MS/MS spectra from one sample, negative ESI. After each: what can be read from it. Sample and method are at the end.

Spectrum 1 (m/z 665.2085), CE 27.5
193.0505 = 9999 (C10H9O4-) | 389.1240 = 8451 (C20H21O8-) | 134.0374 = 5888 (C8H6O2-•) | 165.0556 = 4340 (C9H9O3-) | 150.0322 = 3549 (C8H6O3-•) | 178.0271 = 2971 (C9H6O4-•) | 341.1027 = 2920 (C19H17O6-) | 195.0661 = 2529 (C10H11O4-) | 551.1787 = 2010 (C26H31O13- loss of C5H6O3) | 149.0608 = 1570 (C9H9O2-) | 149.0243 = 1080 (C8H5O3-) | 282.0899 = 940 | 121.0295 = 830 (C7H5O2-) | 113.0244 = 750 (C5H5O3-) | 137.0246 = 730 (C7H5O3-) | 59.0138 = 660 (C2H3O2-) | 390.1276 = 490 | 71.0139 = 440 (C3H3O2-) | 122.0373 = 380 | 135.0459 = 380 | 551.2662 = 380
Result: C31H37O16-; most likely C31H38O16 as [M-H]-. No structure assigned. (p = 0.76).

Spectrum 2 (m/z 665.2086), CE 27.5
167.0349 = 9999 (C8H7O4-) | 152.0115 = 4419 (C7H4O4-•) | 108.0218 = 1999 (C6H4O2-•) | 59.0138 = 1360 (C2H3O2-) | 123.0452 = 1090 (C7H7O2-) | 517.2067 = 470 (C27H33O10- loss of C4H4O6) | 187.1134 = 420 (C13H15O-) | 621.2206 = 330
Result: C31H37O16-; most likely C31H38O16 as [M-H]-. No structure assigned. (p = 0.97).

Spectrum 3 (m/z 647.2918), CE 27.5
59.0138 = 9999 (C2H3O2-) | 71.0138 = 4699 (C3H3O2-) | 543.2810 = 4279 (C27H43O11- loss of C3H4O4) | 89.0244 = 4050 (C3H5O3-) | 113.0244 = 3330 (C5H5O3-) | 101.0244 = 2710 (C4H5O3-) | 561.2910 = 2671 (C27H45O12- loss of C3H2O3) | 85.0295 = 1560 (C4H5O2-) | 119.0350 = 1450 (C4H7O4-) | 161.0456 = 1120 (C6H9O5-) | 73.0294 = 970 (C3H5O2-) | 179.0559 = 950 (C6H11O6-) | 533.2579 = 720 | 201.1133 = 650 (C10H17O4-) | 209.1178 = 550 (C12H17O3-) | 143.0350 = 510 (C6H7O4-) | 95.0138 = 400 (C5H3O2-) | 83.0138 = 360
Result: Ion formula C30H47O15-; adduct and structure open. (p = 0.95).

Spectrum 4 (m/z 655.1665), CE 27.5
191.0560 = 9999 (C7H11O6-) | 251.1134 = 3300 (C10H19O7-) | 463.1032 = 2981 (C25H19O9- loss of C7H12O6) | 419.1135 = 2729 (C24H19O7-) | 199.0401 = 2250 (C12H7O3-) | 85.0295 = 1810 (C4H5O2-) | 253.0505 = 1789 (C15H9O4-) | 655.1658 = 1070 (C32H31O15- precursor) | 113.0245 = 970 (C5H5O3-) | 297.0401 = 930 (C16H9O6-) | 174.0321 = 900 | 71.0137 = 850 (C3H3O2-) | 59.0137 = 800 (C2H3O2-) | 101.0243 = 780 (C4H5O3-) | 93.0345 = 680 (C6H5O-) | 173.0244 = 640 | 377.1022 = 640 (C22H17O6-) | 365.1441 = 570 | 289.0722 = 470 (C15H13O6-) | 155.0504 = 440 (C11H7O-) | 175.0404 = 440 (C10H7O3-) | 161.0455 = 430 (C6H9O5-) | 211.0404 = 390 | 198.0318 = 350 | 243.0295 = 350 | 127.0401 = 340 | 73.0293 = 330 | 87.0088 = 330
Result: C32H31O15-; most likely C32H32O15 as [M-H]-. No structure assigned. (p = 0.95).

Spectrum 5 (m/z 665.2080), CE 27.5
417.1554 = 9999 (C22H25O8-) | 181.0507 = 6860 (C9H9O4-) | 166.0272 = 5341 (C8H6O4-•) | 151.0036 = 1660 | 418.1583 = 1579 | 387.1081 = 1369 (C20H19O8-) | 137.0244 = 860 (C7H5O3-) | 402.1315 = 820 | 59.0138 = 730 (C2H3O2-) | 665.2088 = 670 (C31H37O16- precursor) | 152.0116 = 440 | 182.0539 = 430 | 71.0138 = 360 | 89.0245 = 360 | 101.0245 = 350 | 108.0219 = 340 | 109.0297 = 320
Result: C31H37O16-; most likely C31H38O16 as [M-H]-. No structure assigned. Class: Lignan glycosides. (p = 0.96).
Candidates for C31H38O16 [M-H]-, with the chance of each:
0.16 COc1cc(C2OCC3C(c4cc(OC)c(OC5OC(COC(=O)CC(=O)O)C(O)C(O)C5O)c(OC)c4)OCC23)cc(OC)c1O (in silico)
0.84 other

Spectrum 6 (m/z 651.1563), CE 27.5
197.0454 = 9999 (C9H9O5-) | 121.0295 = 2529 (C7H5O2-) | 163.0400 = 2450 (C9H7O3-) | 153.0556 = 2250 (C8H9O3-) | 337.0927 = 1960 (C16H17O8-) | 119.0502 = 1889 (C8H7O-) | 71.0138 = 1500 (C3H3O2-) | 173.0454 = 1130 (C7H9O5-) | 115.0037 = 810 (C4H3O4-) | 313.0564 = 770 (C13H13O9-) | 198.0487 = 450 | 182.0221 = 410 | 138.0323 = 350
Result: C29H31O17-; most likely C29H32O17 as [M-H]-. No structure assigned. (p = 0.98).

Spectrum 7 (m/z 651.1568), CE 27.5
167.0349 = 9999 (C8H7O4-) | 367.1033 = 8007 (C17H19O9-) | 152.0116 = 6801 (C7H4O4-•) | 535.1454 = 6479 (C25H27O13- loss of C4H4O4) | 205.0506 = 4221 (C11H9O4-) | 190.0272 = 3239 (C10H6O4-•) | 108.0218 = 2890 (C6H4O2-•) | 71.0138 = 2040 (C3H3O2-) | 59.0138 = 1310 (C2H3O2-) | 115.0038 = 1310 (C4H3O4-) | 123.0453 = 1310 (C7H7O2-) | 353.0884 = 1300 (C16H17O9-) | 175.0034 = 1020 | 223.0615 = 990 (C11H11O5-) | 164.0479 = 780 | 191.0348 = 650 (C10H7O4-) | 113.0242 = 620 (C5H5O3-) | 176.0109 = 580 | 89.0244 = 560 (C3H5O3-) | 151.0400 = 550 (C8H7O3-) | 149.0242 = 540 (C8H5O3-) | 166.0268 = 450 | 101.0244 = 420 (C4H5O3-) | 116.9285 = 410 | 536.1466 = 370 | 193.0498 = 350 | 191.0555 = 320 | 209.0447 = 310
Result: C29H31O17-; most likely C29H32O17 as [M-H]-. No structure assigned. (p = 0.79).

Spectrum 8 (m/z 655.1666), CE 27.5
191.0560 = 9999 (C7H11O6-) | 297.0403 = 8969 (C16H9O6-) | 253.0506 = 3210 (C15H9O4-) | 463.1034 = 2759 (C25H19O9- loss of C7H12O6) | 243.0297 = 1850 (C13H7O5-) | 85.0295 = 1420 (C4H5O2-) | 209.0607 = 1410 (C14H9O2-) | 225.0554 = 1060 (C14H9O3-) | 279.0297 = 1030 | 211.0397 = 940 (C13H7O3-) | 251.0346 = 880 | 199.0398 = 800 (C12H7O3-) | 175.0397 = 780 (C10H7O3-) | 93.0345 = 590 (C6H5O-) | 419.1122 = 520 | 235.0394 = 480 | 655.1655 = 390 (C32H31O15- precursor) | 87.0086 = 350 | 181.0661 = 340 | 127.0398 = 330 | 201.0190 = 330 | 215.0346 = 320
Result: Ion formula C32H31O15-; adduct and structure open. (p = 0.98).

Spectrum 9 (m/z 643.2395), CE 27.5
165.0193 = 9999 (C8H5O4-) | 225.0768 = 7358 (C11H13O5-) | 195.0662 = 7309 (C10H11O4-) | 180.0428 = 5371 (C9H8O4-•) | 137.0244 = 1739 (C7H5O3-) | 179.0350 = 1230 (C9H7O4-) | 210.0534 = 1140 (C10H10O5-•) | 417.1559 = 1070 (C22H25O8-) | 181.0506 = 860 (C9H9O4-) | 166.0272 = 760 | 387.1474 = 450 | 195.0303 = 350
Result: C33H39O13-; most likely C33H40O13 as [M-H]-. No structure assigned. Class: Furanoid lignans. (p = 0.99).
Candidates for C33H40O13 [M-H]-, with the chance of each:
0.28 COc1cc(C(O)C(CO)Oc2c(OC)cc(C3OCC4C(c5cc(OC)c(O)c(OC)c5)OCC34)cc2OC)cc(OC)c1O
0.12 COc1cc(C2OCC3C(c4cc(OC)c(OC(CO)C(O)c5ccc(OC)c(O)c5OC)c(OC)c4)OCC23)cc(OC)c1O
0.60 other

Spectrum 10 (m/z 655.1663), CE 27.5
191.0560 = 9999 (C7H11O6-) | 463.1033 = 6049 (C25H19O9- loss of C7H12O6) | 297.0401 = 1310 (C16H9O6-) | 85.0295 = 1140 (C4H5O2-) | 190.0270 = 850 | 189.0193 = 710 | 93.0346 = 480 (C6H5O-) | 217.0138 = 440 | 284.0323 = 410 | 109.0295 = 380 | 177.0192 = 340 | 269.0448 = 330
Result: Ion formula C32H31O15-; adduct and structure open. (p = 0.95).

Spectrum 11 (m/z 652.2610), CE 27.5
59.0138 = 9999 (C2H3O2-) | 412.1772 = 7338 (C23H26NO6-) | 592.2392 = 6508 (C29H38NO12- loss of C2H4O2) | 123.0453 = 5761 (C7H7O2-) | 368.1866 = 4160 (C22H26NO4-) | 71.0139 = 3999 (C3H3O2-) | 89.0244 = 3820 (C3H5O3-) | 324.1968 = 2049 (C21H26NO2-) | 287.1286 = 2040 (C17H19O4-) | 101.0244 = 1899 (C4H5O3-) | 97.0295 = 1839 (C5H5O2-) | 151.0401 = 1689 (C8H7O3-) | 479.1714 = 1529 | 119.0352 = 1490 (C4H7O4-) | 136.0164 = 1269 (C7H4O3-•) | 61.9883 = 1150 | 113.0244 = 1150 (C5H5O3-) | 191.0556 = 1130 (C7H11O6-) | 179.0560 = 1040 (C6H11O6-) | 165.0557 = 1000 (C9H9O3-) | 280.2064 = 870 (C20H26N-) | 85.0296 = 740 (C4H5O2-) | 111.0450 = 730 (C6H7O2-) | 167.0358 = 700 (C8H7O4-) | 449.1779 = 690 | 172.1128 = 640 (C12H14N-) | 173.0452 = 600 (C7H9O5-) | 69.0344 = 560 (C4H5O-)
Result: Ion formula C31H42NO14-; adduct and structure open. (p = 0.96).

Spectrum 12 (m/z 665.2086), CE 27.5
167.0349 = 9999 (C8H7O4-) | 152.0115 = 4309 (C7H4O4-•) | 59.0138 = 3181 (C2H3O2-) | 108.0217 = 2080 (C6H4O2-•) | 123.0452 = 1030 (C7H7O2-) | 71.0138 = 780 (C3H3O2-) | 89.0244 = 690 (C3H5O3-) | 101.0244 = 680 (C4H5O3-) | 113.0243 = 610 (C5H5O3-) | 379.1973 = 510 | 551.3105 = 470 | 187.1133 = 440 (C13H15O-) | 179.0559 = 420 (C6H11O6-) | 119.0351 = 310 | 205.1231 = 310
Result: C31H37O16-; most likely C31H38O16 as [M-H]-. No structure assigned. (p = 0.96).

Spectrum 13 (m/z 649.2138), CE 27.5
107.0503 = 9999 (C7H7O-) | 59.0138 = 8500 (C2H3O2-) | 151.0400 = 6230 (C8H7O3-) | 187.1127 = 5331 (C13H15O-) | 71.0138 = 3310 (C3H3O2-) | 363.2024 = 2959 | 269.1909 = 2949 (C19H25O-) | 313.1809 = 2619 (C20H25O3-) | 379.1914 = 2571 (C24H27O4-) | 106.0424 = 2529 (C7H6O-•) | 205.1231 = 2309 (C13H17O2-) | 161.1336 = 2159 (C12H17-) | 101.0244 = 2120 (C4H5O3-) | 605.2248 = 2060 (C30H37O13- loss of CO2) | 113.0245 = 2040 (C5H5O3-) | 161.0456 = 1800 (C6H9O5-) | 85.0295 = 1689 (C4H5O2-) | 535.3141 = 1440 | 349.1653 = 1210 (C19H25O6-) | 545.2025 = 1180 (C28H33O11- loss of C3H4O4) | 73.0294 = 1040 (C3H5O2-) | 295.1703 = 1000 (C20H23O2-) | 501.2135 = 980 (C27H33O9- loss of C4H4O6) | 89.0244 = 860 (C3H5O3-) | 355.1915 = 750 (C22H27O4-) | 457.2223 = 710 (C26H33O7- loss of C5H4O8) | 175.0761 = 650 (C11H11O2-) | 337.1801 = 530 (C22H25O3-)
Result: C31H37O15-; most likely C31H38O15 as [M-H]-. No structure assigned. (p = 0.98).

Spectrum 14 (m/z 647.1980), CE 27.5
309.1131 = 9999 (C19H17O4-) | 59.0138 = 9418 (C2H3O2-) | 279.0666 = 2780 (C17H11O4-) | 381.1341 = 1949 (C22H21O6-) | 294.0897 = 1579 (C18H14O4-•) | 61.9883 = 1560 | 336.2262 = 1330 | 335.2216 = 970 | 321.1124 = 820 (C20H17O4-) | 371.1131 = 800 (C20H19O7-) | 251.0694 = 720 | 191.0565 = 700 (C7H11O6-) | 261.0552 = 580 (C17H9O3-) | 339.1241 = 570 (C20H19O5-) | 278.0935 = 530 | 89.0240 = 380 | 263.0708 = 380 | 235.0765 = 340 | 96.9601 = 330 | 203.0720 = 320 | 113.0240 = 310 | 233.0622 = 310
Result: Ion formula C31H35O15-; adduct and structure open. (p = 0.97).

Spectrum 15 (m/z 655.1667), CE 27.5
191.0560 = 9999 (C7H11O6-) | 297.0401 = 8940 (C16H9O6-) | 253.0504 = 3911 (C15H9O4-) | 463.1033 = 2159 (C25H19O9- loss of C7H12O6) | 243.0296 = 1910 (C13H7O5-) | 85.0295 = 1760 (C4H5O2-) | 209.0607 = 1610 (C14H9O2-) | 225.0555 = 1300 (C14H9O3-) | 279.0299 = 1190 | 199.0397 = 1140 (C12H7O3-) | 211.0400 = 1140 (C13H7O3-) | 419.1134 = 1130 (C24H19O7-) | 251.0345 = 1040 | 175.0400 = 970 (C10H7O3-) | 93.0345 = 700 (C6H5O-) | 235.0401 = 610 | 298.0427 = 470 | 287.0562 = 440 (C15H11O6-) | 224.0481 = 410 | 181.0657 = 400 (C13H9O-) | 174.0313 = 380 | 198.0323 = 380 | 183.0450 = 370 | 197.0608 = 360 | 215.0355 = 360 | 655.1571 = 340 | 61.9883 = 330 | 306.0773 = 320
Result: Ion formula C32H31O15-; adduct and structure open. (p = 0.98).

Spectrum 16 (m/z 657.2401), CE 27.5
435.1657 = 9999 (C22H27O9-) | 121.0296 = 9071 (C7H5O2-) | 272.1053 = 7338 (C16H16O4-•) | 273.1129 = 6557 (C16H17O4-) | 59.0138 = 4221 (C2H3O2-) | 436.1684 = 580 | 315.1233 = 470 (C18H19O5-) | 93.0346 = 420 (C6H5O-) | 258.0893 = 410 | 161.0457 = 340 | 71.0138 = 320 | 150.0322 = 310 | 274.1162 = 310
Result: Ion formula probably C30H41O16-. (p = 0.81).

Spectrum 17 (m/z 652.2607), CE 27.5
59.0138 = 9999 (C2H3O2-) | 412.1762 = 7900 (C23H26NO6-) | 123.0452 = 6479 (C7H7O2-) | 592.2396 = 6249 (C29H38NO12- loss of C2H4O2) | 368.1866 = 5097 (C22H26NO4-) | 89.0245 = 3921 (C3H5O3-) | 196.0252 = 3601 (C8H6NO5-) | 274.0669 = 3449 | 71.0138 = 3401 (C3H3O2-) | 437.1278 = 2661 | 214.0360 = 2149 (C8H8NO6-) | 119.0351 = 1920 (C4H7O4-) | 241.0871 = 1899 (C15H13O3-) | 324.1970 = 1880 (C21H26NO2-) | 183.0123 = 1830 | 101.0244 = 1789 (C4H5O3-) | 170.0458 = 1369 (C7H8NO4-) | 113.0244 = 1330 (C5H5O3-) | 97.0294 = 1230 (C5H5O2-) | 280.2076 = 1080 (C20H26N-) | 98.0248 = 1000 (C4H4NO2-) | 179.0557 = 920 (C6H11O6-) | 85.0296 = 760 (C4H5O2-) | 229.0692 = 740 | 61.9882 = 730 | 314.1398 = 720 (C18H20NO4-) | 152.0353 = 680 (C7H6NO3-) | 108.0217 = 670
Result: Ion formula C31H42NO14-; adduct and structure open. (p = 0.96).

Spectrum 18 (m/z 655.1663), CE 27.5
191.0560 = 9999 (C7H11O6-) | 419.1135 = 3501 (C24H19O7-) | 199.0399 = 2839 (C12H7O3-) | 253.0505 = 2290 (C15H9O4-) | 85.0294 = 1560 (C4H5O2-) | 655.1650 = 1529 (C32H31O15- precursor) | 174.0321 = 1230 (C10H6O3-•) | 463.1030 = 1100 (C25H19O9- loss of C7H12O6) | 173.0243 = 880 | 377.1030 = 860 (C22H17O6-) | 175.0400 = 730 (C10H7O3-) | 93.0346 = 690 (C6H5O-) | 211.0400 = 630 (C13H7O3-) | 297.0405 = 610 (C16H9O6-) | 155.0501 = 470 (C11H7O-) | 127.0402 = 410 (C6H7O3-) | 198.0318 = 350 | 489.1039 = 320 | 225.0553 = 310 | 255.0668 = 310
Result: C32H31O15-; most likely C32H32O15 as [M-H]-. No structure assigned. (p = 0.96).

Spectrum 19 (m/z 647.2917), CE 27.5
59.0138 = 9999 (C2H3O2-) | 533.2599 = 7221 (C25H41O12- loss of C5H6O3) | 89.0244 = 7148 (C3H5O3-) | 113.0244 = 5068 (C5H5O3-) | 71.0138 = 4938 (C3H3O2-) | 119.0350 = 3420 (C4H7O4-) | 179.0561 = 3330 (C6H11O6-) | 101.0244 = 2929 (C4H5O3-) | 85.0294 = 1120 (C4H5O2-) | 161.0454 = 990 (C6H9O5-) | 69.0346 = 870 (C4H5O-) | 143.0353 = 630 (C6H7O4-) | 534.2644 = 460 | 131.0351 = 410 (C5H7O4-) | 95.0139 = 360 | 149.0456 = 350 | 647.2900 = 330 (C30H47O15- precursor)
Result: Ion formula probably C30H47O15-. (p = 0.68).

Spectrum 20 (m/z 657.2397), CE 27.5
435.1656 = 9999 (C22H27O9-) | 59.0138 = 7387 (C2H3O2-) | 89.0244 = 4079 (C3H5O3-) | 71.0138 = 3750 (C3H3O2-) | 255.1024 = 2270 (C16H15O3-) | 101.0244 = 1739 (C4H5O3-) | 119.0350 = 1490 (C4H7O4-) | 113.0244 = 1319 (C5H5O3-) | 273.1130 = 950 (C16H17O4-) | 107.0503 = 930 (C7H7O-) | 436.1690 = 740 | 179.0562 = 730 (C6H11O6-) | 85.0295 = 630 (C4H5O2-) | 225.0553 = 370 | 143.0348 = 330
Result: Ion formula C30H41O16-; adduct and structure open. (p = 0.95).

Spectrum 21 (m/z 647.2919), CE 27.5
533.2591 = 9999 (C25H41O12- loss of C5H6O3) | 59.0138 = 5248 (C2H3O2-) | 71.0138 = 2939 (C3H3O2-) | 89.0244 = 2729 (C3H5O3-) | 113.0245 = 2309 (C5H5O3-) | 101.0244 = 1899 (C4H5O3-) | 119.0350 = 1100 (C4H7O4-) | 85.0295 = 830 (C4H5O2-) | 179.0560 = 600 (C6H11O6-) | 161.0455 = 490 (C6H9O5-) | 534.2610 = 480 | 647.2929 = 460 (C30H47O15- precursor) | 69.0346 = 360 | 73.0295 = 350
Result: Ion formula probably C30H47O15-. (p = 0.68).

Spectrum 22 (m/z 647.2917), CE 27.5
59.0137 = 9999 (C2H3O2-) | 543.2810 = 5859 (C27H43O11- loss of C3H4O4) | 71.0137 = 4719 (C3H3O2-) | 561.2905 = 4650 (C27H45O12- loss of C3H2O3) | 113.0245 = 4409 (C5H5O3-) | 89.0244 = 3811 (C3H5O3-) | 101.0244 = 3391 (C4H5O3-) | 73.0294 = 2839 (C3H5O2-) | 85.0294 = 1850 (C4H5O2-) | 119.0351 = 1520 (C4H7O4-) | 161.0453 = 1479 (C6H9O5-) | 179.0559 = 1100 (C6H11O6-) | 353.1013 = 760 | 83.0137 = 630 (C4H3O2-) | 603.3025 = 630 (C29H47O13- loss of CO2) | 341.1020 = 600 (C19H17O6-) | 95.0139 = 570 (C5H3O2-) | 143.0347 = 530 (C6H7O4-) | 191.0559 = 380
Result: Ion formula C30H47O15-; adduct and structure open. (p = 0.95).

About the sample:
Study organism: Stemona japonica
Instrument: Q Exactive
Study: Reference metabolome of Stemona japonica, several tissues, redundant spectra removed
